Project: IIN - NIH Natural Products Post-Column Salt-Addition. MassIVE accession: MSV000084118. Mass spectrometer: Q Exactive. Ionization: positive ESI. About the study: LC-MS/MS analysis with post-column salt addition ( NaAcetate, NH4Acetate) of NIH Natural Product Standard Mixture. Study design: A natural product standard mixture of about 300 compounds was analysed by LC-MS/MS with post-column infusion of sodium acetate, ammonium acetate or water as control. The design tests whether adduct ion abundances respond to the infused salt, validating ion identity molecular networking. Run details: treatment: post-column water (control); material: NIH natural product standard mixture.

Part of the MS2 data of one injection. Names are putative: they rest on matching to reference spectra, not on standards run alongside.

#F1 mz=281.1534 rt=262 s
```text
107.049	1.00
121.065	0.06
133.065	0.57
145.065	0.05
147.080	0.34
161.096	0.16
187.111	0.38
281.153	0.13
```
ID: The ion is C19H21O2+.
Fragment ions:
107.049: C7H7O+
121.065: C8H9O+
133.065: C9H9O+
145.065: C10H9O+
147.080: C10H11O+
161.096: C11H13O+
187.111: C13H15O+ (C6H6O lost)
281.153: precursor

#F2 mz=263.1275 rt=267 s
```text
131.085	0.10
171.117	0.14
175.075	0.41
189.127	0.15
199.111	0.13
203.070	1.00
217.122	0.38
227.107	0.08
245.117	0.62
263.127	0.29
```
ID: The ion is C15H19O4+.
Fragment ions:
131.085: C10H11+
171.117: C13H15+ (C2H4O4 lost)
175.075: C11H11O2+ (C4H8O2 lost)
189.127: C13H17O+ (C2H2O3 lost)
199.111: C14H15O+ (CH2O2 + H2O lost)
203.070: C12H11O3+ (C3H8O lost)
217.122: C14H17O2+ (CH2O2 lost)
227.107: C15H15O2+ (2 H2O lost)
245.117: C15H17O3+ (H2O lost)
263.127: precursor

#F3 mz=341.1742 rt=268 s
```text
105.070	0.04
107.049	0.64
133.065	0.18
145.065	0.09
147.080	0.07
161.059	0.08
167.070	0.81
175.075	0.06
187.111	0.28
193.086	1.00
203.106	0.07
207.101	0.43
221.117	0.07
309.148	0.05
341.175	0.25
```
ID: The ion is C21H25O4+.
Fragment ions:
105.070: C8H9+
107.049: C7H7O+
133.065: C9H9O+
145.065: C10H9O+
147.080: C10H11O+
161.059: C10H9O2+
167.070: C9H11O3+
175.075: C11H11O2+
187.111: C13H15O+
193.086: C11H13O3+
203.106: C13H15O2+
207.101: C12H15O3+
221.117: C13H17O3+
309.148: C20H21O3+ (CH4O lost)
341.175: precursor

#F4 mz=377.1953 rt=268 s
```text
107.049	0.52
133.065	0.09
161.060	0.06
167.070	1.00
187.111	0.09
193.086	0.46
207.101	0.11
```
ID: The ion is C21H29O6+. Likely class: Diarylheptanoids.
Fragment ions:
107.049: C7H7O+
133.065: C9H9O+
161.060: C10H9O2+
167.070: C9H11O3+
187.111: C13H15O+
193.086: C11H13O3+
207.101: C12H15O3+

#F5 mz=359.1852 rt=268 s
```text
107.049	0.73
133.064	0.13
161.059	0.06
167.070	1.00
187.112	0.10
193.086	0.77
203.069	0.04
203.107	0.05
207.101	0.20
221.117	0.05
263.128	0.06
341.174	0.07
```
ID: The ion is C21H27O5+. Likely class: Diarylheptanoids.
Fragment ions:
107.049: C7H7O+
133.064: C9H9O+
161.059: C10H9O2+
167.070: C9H11O3+
187.112: C13H15O+
193.086: C11H13O3+
203.069: C12H11O3+
203.107: C13H15O2+
207.101: C12H15O3+
221.117: C13H17O3+
263.128: C15H19O4+ (C6H8O lost)
341.174: C21H25O4+ (H2O lost)

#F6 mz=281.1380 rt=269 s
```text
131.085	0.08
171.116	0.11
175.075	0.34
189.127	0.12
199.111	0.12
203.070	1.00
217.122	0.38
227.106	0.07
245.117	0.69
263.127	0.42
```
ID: The ion is C15H21O5+. Likely class: Prenol lipids.
Fragment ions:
131.085: C10H11+
171.116: C13H15+
175.075: C11H11O2+
189.127: C13H17O+ (C2H4O4 lost)
199.111: C14H15O+ (CH6O4 lost)
203.070: C12H11O3+ (C3H10O2 lost)
217.122: C14H17O2+ (CH2O2 + H2O lost)
227.106: C15H15O2+ (3 H2O lost)
245.117: C15H17O3+ (2 H2O lost)
263.127: C15H19O4+ (H2O lost)

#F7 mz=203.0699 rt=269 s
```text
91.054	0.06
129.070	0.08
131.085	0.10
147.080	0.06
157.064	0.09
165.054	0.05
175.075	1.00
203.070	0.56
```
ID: The ion is C12H11O3+.
Fragment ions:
91.054: C7H7+
129.070: C10H9+ (C2H2O3 lost)
131.085: C10H11+ (C2O3 lost)
147.080: C10H11O+ (C2O2 lost)
157.064: C11H9O+ (CH2O2 lost)
165.054: C9H9O3+ (C3H2 lost)
175.075: C11H11O2+ (CO lost)
203.070: precursor

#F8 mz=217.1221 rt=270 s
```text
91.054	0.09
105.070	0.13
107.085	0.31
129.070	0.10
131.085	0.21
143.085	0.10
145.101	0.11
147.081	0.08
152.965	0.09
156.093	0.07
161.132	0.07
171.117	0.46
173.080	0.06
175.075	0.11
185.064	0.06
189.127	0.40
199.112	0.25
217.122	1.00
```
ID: The ion is C14H17O2+.
Fragment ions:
91.054: C7H7+
105.070: C8H9+
107.085: C8H11+
129.070: C10H9+ (C4H8O2 lost)
131.085: C10H11+ (C4H6O2 lost)
143.085: C11H11+ (C3H6O2 lost)
145.101: C11H13+ (C3H4O2 lost)
147.081: C10H11O+ (C4H6O lost)
156.093: C12H12+•
161.132: C12H17+ (C2O2 lost)
171.117: C13H15+ (CH2O2 lost)
175.075: C11H11O2+ (C3H6 lost)
189.127: C13H17O+ (CO lost)
199.112: C14H15O+ (H2O lost)
217.122: precursor

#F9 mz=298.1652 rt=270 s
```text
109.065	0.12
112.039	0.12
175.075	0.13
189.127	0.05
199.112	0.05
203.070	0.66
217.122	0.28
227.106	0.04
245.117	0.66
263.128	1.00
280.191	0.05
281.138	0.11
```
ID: C15H24NO5+; most likely C15H20O5 as [M+NH4]+. No structure assigned. Likely class: Prenol lipids.
Fragment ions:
109.065: C7H9O+
189.127: C13H17O+
199.112: C14H15O+ (CH9NO4 lost)
203.070: C12H11O3+ (C3H13NO2 lost)
217.122: C14H17O2+ (CH7NO3 lost)
227.106: C15H15O2+ (H9NO3 lost)
245.117: C15H17O3+ (2 H2O + NH3 lost)
263.128: C15H19O4+ (H2O + NH3 lost)
281.138: C15H21O5+ (NH3 lost)
Chance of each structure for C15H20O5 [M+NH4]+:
12% Koningic acid, CC(C)C1CCC2(CO2)C2C(=O)OCC(C(=O)O)=CC12
4% CC(C)C1CCC2=C(C(=O)OC2)C1C=C(CO)C(=O)O
84% not listed

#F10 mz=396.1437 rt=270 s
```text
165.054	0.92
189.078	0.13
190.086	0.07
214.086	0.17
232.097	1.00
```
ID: The ion is C22H22NO6+.
Fragment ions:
165.054: C9H9O3+
189.078: C11H11NO2+•
190.086: C11H12NO2+
214.086: C13H12NO2+
232.097: C13H14NO3+

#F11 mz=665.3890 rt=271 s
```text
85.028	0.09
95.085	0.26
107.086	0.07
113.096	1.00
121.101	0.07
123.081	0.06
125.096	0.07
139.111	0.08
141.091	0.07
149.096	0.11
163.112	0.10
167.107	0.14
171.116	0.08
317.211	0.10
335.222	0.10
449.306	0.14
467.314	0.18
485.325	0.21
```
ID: The ion is C36H57O11+. Likely class: Steroids and steroid derivatives.
Fragment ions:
85.028: C4H5O2+
95.085: C7H11+
107.086: C8H11+
113.096: C7H13O+
121.101: C9H13+
123.081: C8H11O+
125.096: C8H13O+
139.111: C9H15O+
141.091: C8H13O2+
149.096: C10H13O+
163.112: C11H15O+
167.107: C10H15O2+
171.116: C13H15+
317.211: C20H29O3+
335.222: C20H31O4+
467.314: C30H43O4+
485.325: C30H45O5+

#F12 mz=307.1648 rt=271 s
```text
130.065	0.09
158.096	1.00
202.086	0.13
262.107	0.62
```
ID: The ion is C16H23N2O4+.
Fragment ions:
130.065: C9H8N+
158.096: C11H12N+
202.086: C12H12NO2+
262.107: C14H16NO4+ (C2H7N lost)

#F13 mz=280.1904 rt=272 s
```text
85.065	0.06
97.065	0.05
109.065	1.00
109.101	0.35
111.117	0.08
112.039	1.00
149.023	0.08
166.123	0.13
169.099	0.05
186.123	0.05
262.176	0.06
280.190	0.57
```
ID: Tentative composition C16H26NO3+.
Fragment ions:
85.065: C5H9O+
97.065: C6H9O+
109.065: C7H9O+
109.101: C8H13+
111.117: C8H15+
112.039: C5H6NO2+
149.023: C8H5O3+
166.123: C10H16NO+
280.190: precursor

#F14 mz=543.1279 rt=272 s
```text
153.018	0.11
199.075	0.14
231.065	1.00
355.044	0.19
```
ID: C30H22O10, [M+H]+, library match (level 2). SMILES O=C1Oc2cc(O)cc(O)c2C(c2ccc(O)cc2)C1C1C(=O)Oc2cc(O)cc(O)c2C1c1ccc(O)cc1. (Neoflavonoids).
Fragment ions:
153.018: C7H5O4+
199.075: C13H11O2+
231.065: C13H11O4+
355.044: C18H11O8+

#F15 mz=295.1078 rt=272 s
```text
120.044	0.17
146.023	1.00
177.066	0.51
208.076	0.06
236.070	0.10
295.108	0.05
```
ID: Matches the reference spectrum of cyclopenin. Formula C17H14N2O3, ion [M+H]+, structure CN1C(=O)c2ccccc2NC(=O)C12OC2c1ccccc1. Class: Benzodiazepines.
Fragment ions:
120.044: C7H6NO+
177.066: C9H9N2O2+
208.076: C14H10NO+ (C3H5NO2 lost)
236.070: C15H10NO2+ (C2H5NO lost)
295.108: precursor

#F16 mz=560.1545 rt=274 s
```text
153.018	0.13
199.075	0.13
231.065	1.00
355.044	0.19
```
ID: Level 2: C30H22O10 | [M+NH4]+ | O=C1Oc2cc(O)cc(O)c2C(c2ccc(O)cc2)C1C1C(=O)Oc2cc(O)cc(O)c2C1c1ccc(O)cc1. Compound class: Phenylpropanoids and polyketides / Neoflavonoids.
Fragment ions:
153.018: C7H5O4+
199.075: C13H11O2+
231.065: C13H11O4+
355.044: C18H11O8+

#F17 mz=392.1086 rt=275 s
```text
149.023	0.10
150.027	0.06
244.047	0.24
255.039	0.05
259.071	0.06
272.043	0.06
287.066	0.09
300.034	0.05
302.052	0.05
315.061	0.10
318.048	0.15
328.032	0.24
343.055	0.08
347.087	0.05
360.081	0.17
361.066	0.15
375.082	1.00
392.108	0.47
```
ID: Formula only (level 4): ion C17H18N3O8+; adduct uncertain.
Fragment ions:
149.023: C8H5O3+
244.047: C12H8N2O4+•
255.039: C13H7N2O4+
259.071: C13H11N2O4+
287.066: C14H11N2O5+
315.061: C15H11N2O6+ (C2H7NO2 lost)
318.048: C14H10N2O7+•
328.032: C15H8N2O7+•
343.055: C16H11N2O7+ (CH7NO lost)
347.087: C16H15N2O7+ (CH3NO lost)
360.081: C16H14N3O7+ (CH4O lost)
361.066: C16H13N2O8+ (CH5N lost)
375.082: C17H15N2O8+ (NH3 lost)
392.108: precursor

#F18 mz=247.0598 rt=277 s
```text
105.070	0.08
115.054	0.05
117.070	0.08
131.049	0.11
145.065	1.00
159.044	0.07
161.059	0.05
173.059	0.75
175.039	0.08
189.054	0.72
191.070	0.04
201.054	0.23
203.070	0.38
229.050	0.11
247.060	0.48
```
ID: The ion is C13H11O5+.
Fragment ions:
115.054: C9H7+
117.070: C9H9+
131.049: C9H7O+
145.065: C10H9O+
159.044: C10H7O2+ (C3H4O3 lost)
161.059: C10H9O2+ (C3H2O3 lost)
173.059: C11H9O2+ (C2H2O3 lost)
175.039: C10H7O3+ (C3H4O2 lost)
189.054: C11H9O3+ (C2H2O2 lost)
191.070: C11H11O3+ (C2O2 lost)
201.054: C12H9O3+ (CH2O2 lost)
203.070: C12H11O3+ (CO2 lost)
229.050: C13H9O4+ (H2O lost)
247.060: precursor

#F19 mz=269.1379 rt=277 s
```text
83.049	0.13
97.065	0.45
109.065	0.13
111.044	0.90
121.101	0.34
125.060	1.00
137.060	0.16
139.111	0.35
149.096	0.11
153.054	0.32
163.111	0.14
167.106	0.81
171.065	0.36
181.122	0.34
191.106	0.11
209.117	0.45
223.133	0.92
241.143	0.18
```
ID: The ion is C14H21O5+.
Fragment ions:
83.049: C5H7O+
97.065: C6H9O+
109.065: C7H9O+
111.044: C6H7O2+
121.101: C9H13+
125.060: C7H9O2+
137.060: C8H9O2+
139.111: C9H15O+
149.096: C10H13O+
153.054: C8H9O3+
163.111: C11H15O+
167.106: C10H15O2+
171.065: C8H11O4+ (C6H10O lost)
181.122: C11H17O2+ (C3H4O3 lost)
191.106: C12H15O2+ (C2H6O3 lost)
209.117: C12H17O3+ (C2H4O2 lost)
223.133: C13H19O3+ (CH2O2 lost)
241.143: C13H21O4+ (CO lost)

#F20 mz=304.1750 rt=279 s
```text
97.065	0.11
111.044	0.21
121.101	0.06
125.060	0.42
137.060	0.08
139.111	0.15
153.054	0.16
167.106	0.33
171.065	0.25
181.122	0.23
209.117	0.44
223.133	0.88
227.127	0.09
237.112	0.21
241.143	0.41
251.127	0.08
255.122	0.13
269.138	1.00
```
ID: C14H22O6, seen as [M+NH4]+. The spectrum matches methyl 2-ethyl-4-[(3R,4R,5S)-5-hydroxy-4,5-dimethyl-2-oxooxolan-3-yl]-2-methyl-3-oxobutanoate, CC1C(CC(=O)C(C)(CC)C(=O)OC)C(=O)OC1(C)O (MSI level 2). Compound class: Lipids and lipid-like molecules > Fatty Acyls.
Fragment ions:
111.044: C6H7O2+
121.101: C9H13+
125.060: C7H9O2+
137.060: C8H9O2+
139.111: C9H15O+
153.054: C8H9O3+
167.106: C10H15O2+
171.065: C8H11O4+ from *C(=O)CC1C(=O)OC(C)(O)C1C
181.122: C11H17O2+
209.117: C12H17O3+ (C2H9NO3 lost)
223.133: C13H19O3+ (CH7NO3 lost)
227.127: C12H19O4+ from *C(C)(CC)C(=O)CC1C(=O)OC(C)(O)C1C
237.112: C13H17O4+ (CH9NO2 lost)
241.143: C13H21O4+ (CH5NO2 lost)
251.127: C14H19O4+ (2 H2O + NH3 lost)
255.122: C13H19O5+ (CH7NO lost)
269.138: C14H21O5+ (H2O + NH3 lost)

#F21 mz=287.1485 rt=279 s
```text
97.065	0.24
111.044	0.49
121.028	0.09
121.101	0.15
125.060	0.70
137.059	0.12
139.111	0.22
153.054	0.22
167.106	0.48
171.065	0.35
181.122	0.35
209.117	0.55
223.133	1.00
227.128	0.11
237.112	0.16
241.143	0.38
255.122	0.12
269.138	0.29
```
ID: [M+H]+, C14H22O6, CCC(C)(C(=O)CC1C(=O)OC(C)(O)C1C)C(=O)OC, methyl 2-ethyl-4-[(3R,4R,5S)-5-hydroxy-4,5-dimethyl-2-oxooxolan-3-yl]-2-methyl-3-oxobutanoate [level 2]. Compound class: Fatty Acyls.
Fragment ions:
97.065: C6H9O+
111.044: C6H7O2+
121.101: C9H13+
125.060: C7H9O2+
137.059: C8H9O2+
139.111: C9H15O+
153.054: C8H9O3+
167.106: C10H15O2+
171.065: C8H11O4+ from *C(=O)CC1C(=O)OC(C)(O)C1C
181.122: C11H17O2+
209.117: C12H17O3+ (C2H6O3 lost)
223.133: C13H19O3+ (CH2O2 + H2O lost)
227.128: C12H19O4+ from *C(C)(CC)C(=O)CC1C(=O)OC(C)(O)C1C
237.112: C13H17O4+ (CH6O2 lost)
241.143: C13H21O4+ (CH2O2 lost)

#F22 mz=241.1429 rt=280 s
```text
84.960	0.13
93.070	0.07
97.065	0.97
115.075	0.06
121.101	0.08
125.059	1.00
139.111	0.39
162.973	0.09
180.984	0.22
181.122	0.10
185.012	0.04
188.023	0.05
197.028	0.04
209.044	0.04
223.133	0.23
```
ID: The ion is C13H21O4+.
Fragment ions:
93.070: C7H9+
97.065: C6H9O+
115.075: C6H11O2+
121.101: C9H13+
125.059: C7H9O2+
139.111: C9H15O+
181.122: C11H17O2+ (C2H4O2 lost)
223.133: C13H19O3+ (H2O lost)

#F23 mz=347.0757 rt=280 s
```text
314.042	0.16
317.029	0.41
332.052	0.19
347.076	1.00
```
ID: The ion is C17H15O8+. Likely class: Flavonoids.
Fragment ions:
314.042: C16H10O7+•
317.029: C15H9O8+ (C2H6 lost)
332.052: C16H12O8+•
347.076: precursor

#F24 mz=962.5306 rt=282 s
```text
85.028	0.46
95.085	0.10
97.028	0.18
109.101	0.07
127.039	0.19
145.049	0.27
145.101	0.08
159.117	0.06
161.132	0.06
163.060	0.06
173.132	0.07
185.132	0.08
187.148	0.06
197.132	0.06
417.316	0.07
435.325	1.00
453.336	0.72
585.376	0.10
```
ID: Level 2: C47H76O19 | [M+NH4]+ | CC(=CCCC(C)C1CC(O)C2(C)C3CCC4C(C)(C)C(OC5OC(COC6OCC(O)C(O)C6O)C(O)C(O)C5O)CCC45CC35CC(O)C12C)C(=O)OC1OC(CO)C(O)C(O)C1O Regioisomers cannot be ruled out by MS2. Compound class: Steroids and steroid derivatives.
Fragment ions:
85.028: C4H5O2+
95.085: C7H11+
97.028: C5H5O2+
109.101: C8H13+
127.039: C6H7O3+
145.049: C6H9O4+
145.101: C11H13+
159.117: C12H15+
161.132: C12H17+
163.060: C6H11O5+
173.132: C13H17+
185.132: C14H17+
187.148: C14H19+
197.132: C15H17+
435.325: C30H43O2+
453.336: C30H45O3+

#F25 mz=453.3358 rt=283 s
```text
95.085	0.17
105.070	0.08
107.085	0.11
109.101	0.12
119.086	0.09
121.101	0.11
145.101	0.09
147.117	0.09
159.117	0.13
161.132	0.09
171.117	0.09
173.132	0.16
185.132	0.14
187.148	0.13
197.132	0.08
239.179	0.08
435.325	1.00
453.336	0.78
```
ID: The ion is C30H45O3+. Possibly an in-source product of F24.
Fragment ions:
95.085: C7H11+
105.070: C8H9+
107.085: C8H11+
109.101: C8H13+
119.086: C9H11+
121.101: C9H13+
145.101: C11H13+
147.117: C11H15+
159.117: C12H15+
161.132: C12H17+
171.117: C13H15+
173.132: C13H17+
185.132: C14H17+
187.148: C14H19+
197.132: C15H17+
239.179: C18H23+
435.325: C30H43O2+ (H2O lost)
453.336: precursor

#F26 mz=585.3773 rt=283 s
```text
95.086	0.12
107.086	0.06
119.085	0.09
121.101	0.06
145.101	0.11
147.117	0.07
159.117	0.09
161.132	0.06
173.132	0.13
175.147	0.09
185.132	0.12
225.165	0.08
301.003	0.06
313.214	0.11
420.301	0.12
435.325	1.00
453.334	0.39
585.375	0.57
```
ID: The ion is C35H53O7+.
Fragment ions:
95.086: C7H11+
107.086: C8H11+
119.085: C9H11+
121.101: C9H13+
145.101: C11H13+
147.117: C11H15+
159.117: C12H15+
161.132: C12H17+
173.132: C13H17+
185.132: C14H17+
420.301: C29H40O2+•
435.325: C30H43O2+
453.334: C30H45O3+
585.375: precursor
Chance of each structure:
6% Cimigenol 3-O-xylopyranoside, CC1CC2OC3(OC2C(C)(C)O)C1C1(C)CCC24CC25CCC(OC2OCC(O)C(O)C2O)C(C)(C)C5CCC4C1(C)C3O as [M+H-2H2O]+
4% UNII-HKA5772VF6, C=C(C)C1OC23OC1CC(C)C2C1(C)CCC24CC25CCC(OC2OCC(O)C(O)C2O)C(C)(C)C5CCC4C1(C)C3O as [M+H-H2O]+
90% not listed

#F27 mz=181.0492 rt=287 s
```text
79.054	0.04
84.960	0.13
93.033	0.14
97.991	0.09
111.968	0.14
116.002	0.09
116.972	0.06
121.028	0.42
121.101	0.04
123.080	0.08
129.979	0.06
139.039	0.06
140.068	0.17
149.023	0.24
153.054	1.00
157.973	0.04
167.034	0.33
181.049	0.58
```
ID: The ion is C9H9O4+.
Fragment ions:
79.054: C6H7+
93.033: C6H5O+ (C3H4O3 lost)
121.028: C7H5O2+ (C2H4O2 lost)
139.039: C7H7O3+ (C2H2O lost)
149.023: C8H5O3+ (CH4O lost)
153.054: C8H9O3+ (CO lost)
167.034: C8H7O4+ (CH2 lost)
181.049: precursor
Chance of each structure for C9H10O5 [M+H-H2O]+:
13% 2-(5-methoxycarbonylfuran-2-yl)propanoic acid, COC(=O)c1ccc(C(C)C(=O)O)o1
87% not listed

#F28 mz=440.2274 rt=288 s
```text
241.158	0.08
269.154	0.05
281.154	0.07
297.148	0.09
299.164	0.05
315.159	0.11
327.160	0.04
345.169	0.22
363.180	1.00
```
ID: C22H34NO8+; most likely C22H30O8 as [M+NH4]+. No structure assigned. Likely class: Prenol lipids.
Fragment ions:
241.158: C17H21O+
281.154: C19H21O2+
297.148: C19H21O3+
299.164: C19H23O3+
315.159: C19H23O4+
345.169: C20H25O5+ (C2H9NO3 lost)
363.180: C20H27O6+ (C2H7NO2 lost)

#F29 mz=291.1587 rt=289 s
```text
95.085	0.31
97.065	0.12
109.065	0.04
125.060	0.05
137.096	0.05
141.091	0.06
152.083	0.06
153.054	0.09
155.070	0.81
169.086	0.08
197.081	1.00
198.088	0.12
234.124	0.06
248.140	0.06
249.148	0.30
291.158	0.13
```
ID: The ion is C17H23O4+. Likely class: Pyrans.
Fragment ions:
95.085: C7H11+
97.065: C6H9O+
109.065: C7H9O+
125.060: C7H9O2+
137.096: C9H13O+
141.091: C8H13O2+
153.054: C8H9O3+
155.070: C8H11O3+
169.086: C9H13O3+
197.081: C10H13O4+ (C7H10 lost)
198.088: C10H14O4+•
249.148: C15H21O3+ (C2H2O lost)
291.158: precursor
